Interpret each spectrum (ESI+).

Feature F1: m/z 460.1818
89.060 = 1.00 C4H9O2+, 133.086 = 0.81 C6H13O3+, 177.113 = 0.25 C8H17O4+, 273.112 = 0.24, 301.107 = 0.29 C17H17O5+, 315.123 = 0.32 C18H19O5+, 329.102 = 0.25 C18H17O6+, 333.097 = 0.26 C17H17O7+, 333.133 = 0.32 C18H21O6+, 343.117 = 0.40 C19H19O6+, 347.113 = 0.35 C18H19O7+, 361.128 = 0.74 C19H21O7+ (loss of CH9NO4), 365.123 = 0.31 C18H21O8+ (loss of C2H9NO3), 379.101 = 0.29, 379.139 = 0.65 C19H23O8+ (loss of CH7NO3), 389.123 = 0.54 C20H21O8+ (loss of H9NO3), 389.162 = 0.24, 397.157 = 0.25, 407.134 = 0.84 C20H23O9+ (loss of 2 H2O + NH3), 415.253 = 0.29, 425.101 = 0.27, 425.149 = 0.81
ID: Likely formula C20H26O11 ([M+NH4]+, ion C20H30NO11+). (p = 0.96). RT = 3.6 min

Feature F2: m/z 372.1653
89.060 = 0.72 C4H9O2+, 114.091 = 0.48, 117.055 = 0.32 C5H9O3+, 128.071 = 0.18, 133.086 = 0.47 C6H13O3+, 177.112 = 0.23 C8H17O4+, 182.154 = 0.25 C11H20NO+, 210.149 = 1.00 C12H20NO2+, 227.176 = 0.32, 228.160 = 0.27 C12H22NO3+, 245.118 = 0.20 C15H17O3+, 273.112 = 0.31 C16H17O4+ (loss of CH9NO4), 291.123 = 0.35 C16H19O5+ (loss of CH7NO3), 309.134 = 0.20 C16H21O6+ (loss of CH5NO2), 319.118 = 0.45 C17H19O6+ (loss of 2 H2O + NH3), 319.155 = 0.19, 337.092 = 0.23, 337.129 = 0.67 C17H21O7+ (loss of H2O + NH3), 337.213 = 0.31, 341.263 = 0.17, 354.238 = 0.20, 355.140 = 0.32 C17H23O8+ (loss of NH3)
ID: Ion formula C17H26NO8+; adduct and structure open. (p = 1.00). RT = 3.6 min

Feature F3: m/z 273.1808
83.049 = 0.03, 83.086 = 0.07 C6H11+, 96.081 = 0.06 C6H10N+, 97.065 = 0.02, 111.044 = 0.10 C6H7O2+, 114.091 = 1.00 C6H12NO+, 115.075 = 0.05 C6H11O2+, 128.071 = 0.03, 128.107 = 0.18 C7H14NO+, 129.055 = 0.03, 131.118 = 0.04 C6H15N2O+, 143.070 = 0.03, 145.134 = 0.02, 206.118 = 0.04 C12H16NO2+ (loss of CH9NO2), 224.128 = 0.07 C12H18NO3+ (loss of CH7NO), 227.175 = 0.02, 241.155 = 0.18 C12H21N2O3+ (loss of CH4O), 255.171 = 0.12 C13H23N2O3+ (loss of H2O), 273.181 = 0.09 C13H25N2O4+ precursor
ID: Likely formula C13H24N2O4 ([M+H]+, ion C13H25N2O4+). Likely class: Fatty Acyls. (p = 0.98). RT = 3.6 min

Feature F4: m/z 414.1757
89.060 = 0.12 C4H9O2+, 185.081 = 1.00 C9H13O4+, 210.168 = 0.14, 269.118 = 0.13 C17H17O3+, 273.112 = 0.12 C16H17O4+, 287.128 = 0.17 C17H19O4+, 297.113 = 0.12 C18H17O4+, 315.123 = 0.29 C18H19O5+ (loss of CH9NO4), 322.249 = 0.15, 323.253 = 0.64, 333.097 = 0.17 C17H17O7+ (loss of C2H11NO2), 333.134 = 0.31 C18H21O6+ (loss of CH7NO3), 340.260 = 0.20, 341.263 = 0.88, 343.119 = 0.20 C19H19O6+ (loss of H9NO3), 351.108 = 0.12 C17H19O8+ (loss of C2H9NO), 351.145 = 0.15, 361.091 = 0.13, 361.129 = 0.46 C19H21O7+ (loss of 2 H2O + NH3), 379.102 = 0.24, 379.140 = 0.53 C19H23O8+ (loss of H2O + NH3), 397.151 = 0.25
ID: Likely formula C19H24O9 ([M+NH4]+, ion C19H28NO9+). (p = 0.97). RT = 3.6 min

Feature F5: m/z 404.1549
217.086 = 0.23 C13H13O3+, 231.101 = 0.28 C14H15O3+, 245.081 = 0.25 C14H13O4+, 259.097 = 0.37 C15H15O4+, 263.092 = 0.28 C14H15O5+, 277.107 = 0.40 C15H17O5+, 287.091 = 0.27 C16H15O5+, 287.128 = 0.29, 291.086 = 0.26 C15H15O6+, 295.118 = 0.25 C15H19O6+, 305.102 = 0.61 C16H17O6+ (loss of CH9NO4), 305.138 = 0.40, 309.097 = 0.32 C15H17O7+ (loss of C2H9NO3), 323.112 = 0.81 C16H19O7+ (loss of CH7NO3), 323.149 = 0.28, 333.096 = 0.38 C17H17O7+ (loss of H9NO3), 333.134 = 0.42, 341.123 = 0.39 C16H21O8+ (loss of CH5NO2), 351.107 = 1.00 C17H19O8+ (loss of 2 H2O + NH3), 351.144 = 0.52, 369.117 = 0.97 C17H21O9+ (loss of H2O + NH3), 369.156 = 0.37
ID: Likely formula C17H22O10 ([M+NH4]+, ion C17H26NO10+). (p = 0.95). RT = 3.6 min

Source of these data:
Source given for the study: Ocean Environmental Samples
Mass spectrometer: Q Exactive
Method: Q Exactive
Study: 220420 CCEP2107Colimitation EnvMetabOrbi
